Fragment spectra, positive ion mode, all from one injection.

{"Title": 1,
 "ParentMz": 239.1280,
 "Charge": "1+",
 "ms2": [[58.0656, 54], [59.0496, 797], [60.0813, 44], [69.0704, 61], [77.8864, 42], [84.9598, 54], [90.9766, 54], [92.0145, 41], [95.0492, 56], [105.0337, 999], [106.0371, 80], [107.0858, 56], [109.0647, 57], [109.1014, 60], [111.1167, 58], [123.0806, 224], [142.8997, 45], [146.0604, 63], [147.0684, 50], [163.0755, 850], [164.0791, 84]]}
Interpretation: Ion C13H19O4+, likely [M+H]+ of C13H18O4; structure open. (p = 0.94). Retention 231 s.
Ranked candidates for C13H18O4 [M+H]+: 2-[2-(2-methoxyethoxy)ethoxy]-1-phenylethanone, COCCOCCOCC(=O)c1ccccc1: 0.14; 1-(2-hydroxypropoxy)propan-2-yl benzoate, CC(O)COCC(C)OC(=O)c1ccccc1: 0.09; not listed: 0.77
Peak formulas, by exact mass: 163.0755: C10H11O2+ (loss of C3H8O2); 123.0806: C8H11O+; 111.1167: C8H15+; 109.1014: C8H13+; 109.0647: C7H9O+; 107.0858: C8H11+; 105.0337: C7H5O+; 95.0492: C6H7O+; 69.0704: C5H9+; 59.0496: C3H7O+

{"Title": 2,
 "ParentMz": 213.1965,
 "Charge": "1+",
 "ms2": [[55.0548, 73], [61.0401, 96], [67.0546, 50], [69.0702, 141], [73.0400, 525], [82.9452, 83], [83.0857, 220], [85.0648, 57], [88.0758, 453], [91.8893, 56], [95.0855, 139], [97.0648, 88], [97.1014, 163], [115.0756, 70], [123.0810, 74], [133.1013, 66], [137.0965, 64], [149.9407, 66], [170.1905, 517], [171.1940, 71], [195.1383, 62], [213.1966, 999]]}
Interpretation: Ion C12H25N2O+, likely [M+H]+ of C12H24N2O; structure open. (p = 0.91). Retention 236 s.
Ranked candidates for C12H24N2O [M+H]+: C=CCCCCCCCCCNC(N)=O (in silico): 0.20; 5-nonyl-4,5-dihydro-1,3-oxazol-2-amine, CCCCCCCCCC1CN=C(N)O1: 0.05; not listed: 0.75
Peak formulas, by exact mass: 213.1966: C12H25N2O+ precursor; 170.1905: C11H24N+ (loss of HNCO); 97.1014: C7H13+; 97.0648: C6H9O+; 95.0855: C7H11+; 88.0758: C4H10NO+; 85.0648: C5H9O+; 83.0857: C6H11+; 73.0400: C2H5N2O+; 69.0702: C5H9+; 67.0546: C5H7+; 55.0548: C4H7+

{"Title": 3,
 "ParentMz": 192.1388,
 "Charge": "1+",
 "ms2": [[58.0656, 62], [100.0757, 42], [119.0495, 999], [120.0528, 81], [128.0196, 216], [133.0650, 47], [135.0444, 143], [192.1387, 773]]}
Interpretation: Ion formula C12H18NO+; adduct and structure open. Class: Benzene and substituted derivatives. (p = 1.00). Retention 237 s.
Peak formulas, by exact mass: 192.1387: C12H18NO+ precursor; 133.0650: C9H9O+ (loss of C3H9N); 119.0495: C8H7O+ (loss of C4H11N); 100.0757: C5H10NO+ (loss of C7H8); 58.0656: C3H8N+

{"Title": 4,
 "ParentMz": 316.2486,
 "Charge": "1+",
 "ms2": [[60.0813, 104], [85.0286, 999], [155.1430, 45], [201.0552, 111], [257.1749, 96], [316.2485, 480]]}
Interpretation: C17H33NO4, seen as [M+H]+: CAR 10:0. The spectrum gives chain length, not branching or attachment site. Class: acylcarnitine. Retention 240 s.
Peak formulas, by exact mass: 316.2485: C17H34NO4+ precursor; 257.1749: C14H25O4+ (loss of C3H9N); 155.1430: C10H19O+; 85.0286: C4H5O2+; 60.0813: C3H10N+

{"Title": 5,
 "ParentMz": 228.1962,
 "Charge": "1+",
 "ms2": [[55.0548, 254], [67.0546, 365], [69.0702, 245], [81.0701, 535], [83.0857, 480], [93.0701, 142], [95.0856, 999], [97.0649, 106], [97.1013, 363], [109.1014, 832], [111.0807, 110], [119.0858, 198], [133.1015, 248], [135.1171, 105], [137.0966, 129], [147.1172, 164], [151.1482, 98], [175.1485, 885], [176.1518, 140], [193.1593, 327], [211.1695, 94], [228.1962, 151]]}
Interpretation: Ion formula C13H26NO2+; adduct and structure open. Class: Fatty Acyls. (p = 1.00). Retention 251 s.
Peak formulas, by exact mass: 228.1962: C13H26NO2+ precursor; 211.1695: C13H23O2+ (loss of NH3); 193.1593: C13H21O+ (loss of H2O + NH3); 175.1485: C13H19+ (loss of 2 H2O + NH3); 151.1482: C11H19+ (loss of C2H7NO2); 147.1172: C11H15+ (loss of C2H11NO2); 135.1171: C10H15+ (loss of C3H11NO2); 133.1015: C10H13+ (loss of C3H13NO2); 119.0858: C9H11+; 111.0807: C7H11O+; 109.1014: C8H13+; 97.1013: C7H13+; 97.0649: C6H9O+; 95.0856: C7H11+; 93.0701: C7H9+; 83.0857: C6H11+; 81.0701: C6H9+; 69.0702: C5H9+; 67.0546: C5H7+; 55.0548: C4H7+

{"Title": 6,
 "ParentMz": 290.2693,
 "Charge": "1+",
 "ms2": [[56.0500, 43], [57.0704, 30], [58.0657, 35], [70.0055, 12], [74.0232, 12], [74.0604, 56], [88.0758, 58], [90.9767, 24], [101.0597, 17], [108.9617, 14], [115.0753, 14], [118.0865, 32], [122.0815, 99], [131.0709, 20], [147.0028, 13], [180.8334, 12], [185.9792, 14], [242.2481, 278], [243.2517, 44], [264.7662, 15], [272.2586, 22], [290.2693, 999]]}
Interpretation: Ion formula C16H36NO3+; adduct and structure open. Class: Organonitrogen compounds. (p = 0.99). Retention 257 s.
Peak formulas, by exact mass: 290.2693: C16H36NO3+ precursor; 272.2586: C16H34NO2+ (loss of H2O); 242.2481: C15H32NO+ (loss of CH4O2); 131.0709: C6H11O3+; 122.0815: C4H12NO3+; 118.0865: C5H12NO2+; 115.0753: C6H11O2+; 101.0597: C5H9O2+; 88.0758: C4H10NO+; 74.0604: C3H8NO+; 74.0232: C2H4NO2+; 58.0657: C3H8N+; 57.0704: C4H9+; 56.0500: C3H6N+

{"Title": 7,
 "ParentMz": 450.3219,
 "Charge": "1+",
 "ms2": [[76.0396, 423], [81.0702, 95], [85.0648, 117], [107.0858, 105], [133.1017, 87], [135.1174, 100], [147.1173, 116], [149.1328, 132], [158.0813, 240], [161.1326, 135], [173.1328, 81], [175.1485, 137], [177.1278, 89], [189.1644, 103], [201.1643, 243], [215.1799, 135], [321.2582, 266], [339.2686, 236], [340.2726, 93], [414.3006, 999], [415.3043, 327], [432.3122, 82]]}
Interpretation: Glycoursodeoxycholic acid, CC(CCC(=O)NCC(=O)O)C1CCC2C3C(O)CC4CC(O)CCC4(C)C3CCC12C or a close isomer (C26H43NO5, [M+H]+). Class: Steroids and steroid derivatives. (p = 0.99). Retention 260 s.
Ranked candidates for C26H43NO5 [M+H]+: Glycoursodeoxycholic acid, CC(CCC(=O)NCC(=O)O)C1CCC2C3C(O)CC4CC(O)CCC4(C)C3CCC12C: 0.40; glycodeoxycholic acid, CC(CCC(=O)NCC(=O)O)C1CCC2C3CCC4CC(O)CCC4(C)C3CC(O)C12C: 0.06; Glycohyodeoxycholic acid, CC(CCC(=O)NCC(=O)O)C1CCC2C3CC(O)C4CC(O)CCC4(C)C3CCC12C: 0.05; not listed: 0.49
Peak formulas, by exact mass: 432.3122: C26H42NO4+ (loss of H2O); 414.3006: C26H40NO3+ (loss of 2 H2O); 339.2686: C24H35O+; 321.2582: C24H33+; 215.1799: C16H23+; 201.1643: C15H21+; 189.1644: C14H21+; 177.1278: C12H17O+; 175.1485: C13H19+; 173.1328: C13H17+; 161.1326: C12H17+; 158.0813: C7H12NO3+; 149.1328: C11H17+; 147.1173: C11H15+; 135.1174: C10H15+; 133.1017: C10H13+; 107.0858: C8H11+; 85.0648: C5H9O+; 81.0702: C6H9+; 76.0396: C2H6NO2+

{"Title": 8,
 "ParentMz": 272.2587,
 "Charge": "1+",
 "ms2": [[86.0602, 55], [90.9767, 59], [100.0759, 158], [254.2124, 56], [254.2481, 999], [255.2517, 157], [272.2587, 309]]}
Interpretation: Ion C16H34NO2+, likely [M+H]+ of C16H33NO2; structure open. (p = 0.79). Retention 260 s.
Ranked candidates for C16H33NO2 [M+H]+: CCCCCCCCCCCCN1CCOC(O)C1 (in silico): 0.11; not listed: 0.89
Peak formulas, by exact mass: 272.2587: C16H34NO2+ precursor; 254.2481: C16H32NO+ (loss of H2O); 100.0759: C5H10NO+; 86.0602: C4H8NO+

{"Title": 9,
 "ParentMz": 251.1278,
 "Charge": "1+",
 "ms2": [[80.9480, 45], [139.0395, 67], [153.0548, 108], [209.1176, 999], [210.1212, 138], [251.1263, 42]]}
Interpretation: Ion formula C14H19O4+; adduct and structure open. (p = 1.00). Retention 271 s.
Ranked candidates: CCCCCc1oc(CCC(=O)O)c(C(=O)O)c1C as [M+H-H2O]+: 0.12; (7-methoxy-2,2-dimethyl-3,4-dihydrochromen-6-yl) acetate, COc1cc2c(cc1OC(C)=O)CCC(C)(C)O2 as [M+H]+: 0.10; not listed: 0.78
Peak formulas, by exact mass: 251.1263: C14H19O4+ precursor; 209.1176: C12H17O3+ (loss of C2H2O); 153.0548: C8H9O3+ (loss of C6H10O); 139.0395: C7H7O3+

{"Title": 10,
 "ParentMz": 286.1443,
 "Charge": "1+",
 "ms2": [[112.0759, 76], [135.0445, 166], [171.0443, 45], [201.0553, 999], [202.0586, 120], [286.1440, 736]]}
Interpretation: Level 2: Piperine | C17H19NO3 | [M+H]+ | O=C(C=CC=Cc1ccc2c(c1)OCO2)N1CCCCC1. Belongs to Alkaloids and derivatives. Retention 276 s.
Peak formulas, by exact mass: 286.1440: C17H20NO3+ precursor; 201.0553: C12H9O3+ (loss of C5H11N); 171.0443: C11H7O2+; 135.0445: C8H7O2+; 112.0759: C6H10NO+

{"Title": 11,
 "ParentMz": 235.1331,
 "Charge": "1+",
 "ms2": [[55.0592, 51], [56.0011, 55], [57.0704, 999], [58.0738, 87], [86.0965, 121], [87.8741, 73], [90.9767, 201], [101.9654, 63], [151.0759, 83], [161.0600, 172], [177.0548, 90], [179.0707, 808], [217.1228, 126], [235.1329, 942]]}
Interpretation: Formula only (level 4): ion C14H19O3+; adduct uncertain. Retention 278 s.
Peak formulas, by exact mass: 235.1329: C14H19O3+ precursor; 217.1228: C14H17O2+ (loss of H2O); 179.0707: C10H11O3+ (loss of C4H8); 177.0548: C10H9O3+ (loss of C4H10); 161.0600: C10H9O2+ (loss of C4H10O); 151.0759: C9H11O2+ (loss of C5H8O); 57.0704: C4H9+

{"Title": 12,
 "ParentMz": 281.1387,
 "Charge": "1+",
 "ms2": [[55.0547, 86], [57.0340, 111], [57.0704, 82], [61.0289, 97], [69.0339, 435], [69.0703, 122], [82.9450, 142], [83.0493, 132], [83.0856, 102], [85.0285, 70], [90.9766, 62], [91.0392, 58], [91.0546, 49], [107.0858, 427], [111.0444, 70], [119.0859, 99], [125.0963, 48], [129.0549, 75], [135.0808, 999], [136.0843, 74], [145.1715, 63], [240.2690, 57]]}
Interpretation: Ion formula C15H21O5+; adduct and structure open. (p = 1.00). Retention 286 s.
Ranked candidates for C15H22O6 [M+H-H2O]+: Cc1ccc(C2OC(CO)C(O)C(C(O)CO)O2)cc1C: 0.27; Cc1ccc(C2OCC(O)C(C(O)C(O)CO)O2)cc1C: 0.09; Cc1ccc(C2OCC(O)C(C(O)C(O)CO)O2)c(C)c1: 0.07; not listed: 0.57
Peak formulas, by exact mass: 135.0808: C9H11O+; 129.0549: C6H9O3+; 125.0963: C8H13O+; 119.0859: C9H11+; 111.0444: C6H7O2+; 107.0858: C8H11+; 91.0546: C7H7+; 91.0392: C3H7O3+; 85.0285: C4H5O2+; 83.0856: C6H11+; 83.0493: C5H7O+; 69.0703: C5H9+; 69.0339: C4H5O+; 61.0289: C2H5O2+; 57.0704: C4H9+; 57.0340: C3H5O+; 55.0547: C4H7+

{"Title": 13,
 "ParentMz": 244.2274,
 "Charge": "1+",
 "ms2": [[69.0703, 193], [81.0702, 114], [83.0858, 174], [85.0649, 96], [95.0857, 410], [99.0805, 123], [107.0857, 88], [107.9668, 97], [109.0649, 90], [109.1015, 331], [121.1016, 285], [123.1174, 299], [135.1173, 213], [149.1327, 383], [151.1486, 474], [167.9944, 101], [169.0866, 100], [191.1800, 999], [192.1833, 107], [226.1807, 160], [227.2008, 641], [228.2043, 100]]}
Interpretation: Ion formula C14H30NO2+; adduct and structure open. (p = 1.00). Retention 290 s.
Peak formulas, by exact mass: 227.2008: C14H27O2+ (loss of NH3); 191.1800: C14H23+ (loss of 2 H2O + NH3); 151.1486: C11H19+ (loss of C3H11NO2); 149.1327: C11H17+ (loss of C3H13NO2); 123.1174: C9H15+; 121.1016: C9H13+; 109.1015: C8H13+; 109.0649: C7H9O+; 107.0857: C8H11+; 99.0805: C6H11O+; 95.0857: C7H11+; 85.0649: C5H9O+; 83.0858: C6H11+; 81.0702: C6H9+; 69.0703: C5H9+

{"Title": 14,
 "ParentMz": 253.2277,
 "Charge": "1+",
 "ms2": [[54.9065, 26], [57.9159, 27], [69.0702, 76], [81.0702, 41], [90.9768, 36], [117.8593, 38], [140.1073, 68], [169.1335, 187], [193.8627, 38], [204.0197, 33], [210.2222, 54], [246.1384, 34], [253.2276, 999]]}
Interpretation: Ion formula C15H29N2O+; adduct and structure open. (p = 0.91). Retention 316 s.
Ranked candidates for C15H29N2O [M]+: CC1(C)C2CCC(C2)C1(C)NC(=O)C[N+](C)(C)C: 0.11; not listed: 0.89
Peak formulas, by exact mass: 253.2276: C15H29N2O+ precursor; 210.2222: C14H28N+ (loss of HNCO); 169.1335: C9H17N2O+ (loss of C6H12); 140.1073: C8H14NO+; 81.0702: C6H9+; 69.0702: C5H9+

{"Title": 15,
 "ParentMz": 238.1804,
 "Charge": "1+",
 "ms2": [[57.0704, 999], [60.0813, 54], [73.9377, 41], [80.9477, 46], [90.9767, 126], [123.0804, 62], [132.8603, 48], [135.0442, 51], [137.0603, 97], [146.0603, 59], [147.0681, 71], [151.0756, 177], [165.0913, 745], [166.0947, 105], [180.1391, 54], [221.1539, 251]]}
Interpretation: Ion formula C14H24NO2+; adduct and structure open. (p = 1.00). Retention 317 s.
Peak formulas, by exact mass: 221.1539: C14H21O2+ (loss of NH3); 180.1391: C11H18NO+ (loss of C3H6O); 165.0913: C10H13O2+ (loss of C4H11N); 151.0756: C9H11O2+ (loss of C5H13N); 137.0603: C8H9O2+; 123.0804: C8H11O+; 57.0704: C4H9+

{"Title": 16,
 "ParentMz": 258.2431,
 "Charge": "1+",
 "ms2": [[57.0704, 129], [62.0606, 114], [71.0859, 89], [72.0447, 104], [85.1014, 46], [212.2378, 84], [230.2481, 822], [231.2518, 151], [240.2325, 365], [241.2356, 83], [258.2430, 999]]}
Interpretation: Ion C15H32NO2+, likely [M+H]+ of C15H31NO2; structure open. Class: Carboxylic acids and derivatives. (p = 0.93). Retention 323 s.
Ranked candidates for C15H31NO2 [M+H]+: CCCCCCCCCCCCN(C=O)CCO (in silico): 0.20; not listed: 0.80
Peak formulas, by exact mass: 258.2430: C15H32NO2+ precursor; 240.2325: C15H30NO+ (loss of H2O); 230.2481: C14H32NO+ (loss of CO); 212.2378: C14H30N+ (loss of CH2O2); 85.1014: C6H13+; 72.0447: C3H6NO+; 71.0859: C5H11+; 62.0606: C2H8NO+; 57.0704: C4H9+

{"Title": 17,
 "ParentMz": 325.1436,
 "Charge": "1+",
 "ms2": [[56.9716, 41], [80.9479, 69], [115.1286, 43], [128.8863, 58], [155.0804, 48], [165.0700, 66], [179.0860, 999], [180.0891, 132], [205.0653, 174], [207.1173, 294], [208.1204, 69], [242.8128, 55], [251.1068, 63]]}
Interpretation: Ion C20H21O4+, likely [M+H]+ of C20H20O4; structure open. (p = 0.96). Retention 324 s.
Ranked candidates for C20H20O4 [M+H]+: ethyl 9-(2-ethoxy-2-oxoethyl)fluorene-9-carboxylate, CCOC(=O)CC1(C(=O)OCC)c2ccccc2-c2ccccc21: 0.30; CCOC(=O)C1(C(=O)OCC)Cc2ccccc2-c2ccccc21 (in silico): 0.08; diethyl 2-(9H-fluoren-9-yl)propanedioate, CCOC(=O)C(C(=O)OCC)C1c2ccccc2-c2ccccc21: 0.07; not listed: 0.55
Peak formulas, by exact mass: 251.1068: C17H15O2+ (loss of C3H6O2); 207.1173: C16H15+; 205.0653: C15H9O+; 179.0860: C14H11+; 165.0700: C13H9+

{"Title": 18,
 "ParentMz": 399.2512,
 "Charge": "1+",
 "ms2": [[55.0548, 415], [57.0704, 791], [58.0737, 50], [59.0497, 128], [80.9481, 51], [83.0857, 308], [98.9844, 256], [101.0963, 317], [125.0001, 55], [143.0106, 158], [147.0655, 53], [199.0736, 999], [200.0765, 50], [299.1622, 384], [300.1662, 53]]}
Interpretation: Best structure, with high confidence: Tri(butoxyethyl)phosphate, CCCCOCCOP(=O)(OCCOCCCC)OCCOCCCC (C18H39O7P, [M+H]+). Class: Organic phosphoric acids and derivatives. (p = 0.96). Retention 333 s.
Ranked candidates for C18H39O7P [M+H]+: Tri(butoxyethyl)phosphate, CCCCOCCOP(=O)(OCCOCCCC)OCCOCCCC: 0.96; not listed: 0.04
Peak formulas, by exact mass: 299.1622: C12H28O6P+; 199.0736: C6H16O5P+; 147.0655: C6H11O4+; 143.0106: C2H8O5P+; 125.0001: C2H6O4P+; 101.0963: C6H13O+; 98.9844: H4O4P+; 83.0857: C6H11+; 59.0497: C3H7O+; 57.0704: C4H9+; 55.0548: C4H7+

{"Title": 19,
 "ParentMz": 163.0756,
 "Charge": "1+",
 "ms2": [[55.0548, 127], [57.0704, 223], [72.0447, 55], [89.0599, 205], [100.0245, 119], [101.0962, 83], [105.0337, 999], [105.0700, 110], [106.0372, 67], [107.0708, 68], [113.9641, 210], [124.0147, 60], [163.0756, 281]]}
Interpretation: Ion formula C10H11O2+; adduct and structure open. (p = 0.98). Retention 334 s.
Ranked candidates for C10H10O2 [M+H]+: Allyl benzoate, C=CCOC(=O)c1ccccc1: 0.30; Benzoylacetone, CC(=O)CC(=O)c1ccccc1: 0.04; not listed: 0.66
Peak formulas, by exact mass: 163.0756: C10H11O2+ precursor; 105.0700: C8H9+ (loss of C2H2O2); 105.0337: C7H5O+ (loss of C3H6O); 55.0548: C4H7+

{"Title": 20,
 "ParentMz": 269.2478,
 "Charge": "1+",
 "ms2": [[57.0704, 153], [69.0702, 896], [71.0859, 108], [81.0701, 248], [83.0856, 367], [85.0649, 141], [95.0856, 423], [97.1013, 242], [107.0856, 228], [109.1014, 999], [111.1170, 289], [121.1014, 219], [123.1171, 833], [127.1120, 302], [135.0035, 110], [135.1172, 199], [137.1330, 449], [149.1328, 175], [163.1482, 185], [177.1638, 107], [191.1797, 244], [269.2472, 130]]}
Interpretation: Ion C17H33O2+, likely [M+H]+ of C17H32O2; structure open. (p = 0.86). Retention 339 s.
Ranked candidates for C17H32O2 [M+H]+: CC(O)CC1C(C)(O)CCC2C(C)(C)CCCC21C: 0.16; not listed: 0.84
Peak formulas, by exact mass: 269.2472: C17H33O2+ precursor; 191.1797: C14H23+ (loss of C3H10O2); 137.1330: C10H17+; 135.1172: C10H15+; 127.1120: C8H15O+; 123.1171: C9H15+; 121.1014: C9H13+; 111.1170: C8H15+; 109.1014: C8H13+; 107.0856: C8H11+; 97.1013: C7H13+; 95.0856: C7H11+; 85.0649: C5H9O+; 83.0856: C6H11+; 81.0701: C6H9+; 71.0859: C5H11+; 69.0702: C5H9+; 57.0704: C4H9+

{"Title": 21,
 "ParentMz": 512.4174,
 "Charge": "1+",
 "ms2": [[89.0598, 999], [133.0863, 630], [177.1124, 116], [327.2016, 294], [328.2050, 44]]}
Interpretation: Ion C26H58NO8+, likely [M+NH4]+ of C26H54O8; structure open. Class: Organooxygen compounds. (p = 0.96). Retention 353 s.
Ranked candidates for C26H54O8 [M+NH4]+: Dodecylheptaglycol, CCCCCCCCCCCCOCCOCCOCCOCCOCCOCCOCCO: 0.30; CCCCCCCCCCC(C)OCCOCCOCCOCCOCCOCCOCCO (in silico): 0.05; not listed: 0.65
Peak formulas, by exact mass: 327.2016: C14H31O8+; 177.1124: C8H17O4+; 133.0863: C6H13O3+; 89.0598: C4H9O2+

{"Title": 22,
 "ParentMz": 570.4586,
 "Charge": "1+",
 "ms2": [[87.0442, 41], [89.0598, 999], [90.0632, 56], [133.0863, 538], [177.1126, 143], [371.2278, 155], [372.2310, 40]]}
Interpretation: Ion C29H64NO9+, likely [M+NH4]+ of C29H60O9; structure open. Class: Organooxygen compounds. (p = 0.96). Retention 370 s.
Ranked candidates for C29H60O9 [M+NH4]+: CCCCCCCCCCCC(C)OCCOCCOCCOCCOCCOCCOCCOCCO: 0.26; CCCCCCCCCCCCCOCCOCCOCCOCCOCCOCCOCCOCCO: 0.14; CCCCCCCCCCC(CC)OCCOCCOCCOCCOCCOCCOCCOCCO (in silico): 0.04; CCCCCCC(CCCCCC)OCCOCCOCCOCCOCCOCCOCCOCCO (in silico): 0.03; not listed: 0.53
Peak formulas, by exact mass: 371.2278: C16H35O9+; 177.1126: C8H17O4+; 133.0863: C6H13O3+; 89.0598: C4H9O2+; 87.0442: C4H7O2+

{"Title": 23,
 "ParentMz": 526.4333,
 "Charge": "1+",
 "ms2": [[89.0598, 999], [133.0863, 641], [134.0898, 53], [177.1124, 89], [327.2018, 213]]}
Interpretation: Ion C27H60NO8+, likely [M+NH4]+ of C27H56O8; structure open. Class: Organooxygen compounds. (p = 0.97). Retention 372 s.
Ranked candidates for C27H56O8 [M+NH4]+: CCCCCCCCCCCCCOCCOCCOCCOCCOCCOCCOCCO: 0.19; CCCCCCCCCCCC(C)OCCOCCOCCOCCOCCOCCOCCO (in silico): 0.10; not listed: 0.71
Peak formulas, by exact mass: 327.2018: C14H31O8+

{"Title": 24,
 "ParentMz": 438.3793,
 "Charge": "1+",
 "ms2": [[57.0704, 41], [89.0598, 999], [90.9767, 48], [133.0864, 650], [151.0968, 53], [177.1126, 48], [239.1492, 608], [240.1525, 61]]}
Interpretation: Ion C23H52NO6+, likely [M+NH4]+ of C23H48O6; structure open. Class: Organooxygen compounds. (p = 0.90). Retention 374 s.
Ranked candidates for C23H48O6 [M+NH4]+: 2-[2-[2-[2-(2-tridecoxyethoxy)ethoxy]ethoxy]ethoxy]ethanol, CCCCCCCCCCCCCOCCOCCOCCOCCOCCO: 0.13; CCCCCCCCCCCC(C)OCCOCCOCCOCCOCCO (in silico): 0.08; CCCCCCCC(CCCCC)OCCOCCOCCOCCOCCO: 0.03; not listed: 0.76
Peak formulas, by exact mass: 239.1492: C10H23O6+; 151.0968: C6H15O4+; 57.0704: C4H9+

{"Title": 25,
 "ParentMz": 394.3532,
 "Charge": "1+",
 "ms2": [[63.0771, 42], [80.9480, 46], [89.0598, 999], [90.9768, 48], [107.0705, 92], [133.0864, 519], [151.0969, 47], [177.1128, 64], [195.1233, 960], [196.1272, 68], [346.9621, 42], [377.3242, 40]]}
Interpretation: Ion C21H48NO5+, likely [M+NH4]+ of C21H44O5; structure open. Class: Organooxygen compounds. (p = 0.97). Retention 375 s.
Ranked candidates for C21H44O5 [M+NH4]+: 2-[2-[2-(2-tridecoxyethoxy)ethoxy]ethoxy]ethanol, CCCCCCCCCCCCCOCCOCCOCCOCCO: 0.13; 2-[2-[2-(2-tridecan-7-yloxyethoxy)ethoxy]ethoxy]ethanol, CCCCCCC(CCCCCC)OCCOCCOCCOCCO: 0.06; CCCCCCCCCCCC(C)OCCOCCOCCOCCO (in silico): 0.04; not listed: 0.77
Peak formulas, by exact mass: 195.1233: C8H19O5+; 151.0969: C6H15O4+; 107.0705: C4H11O3+
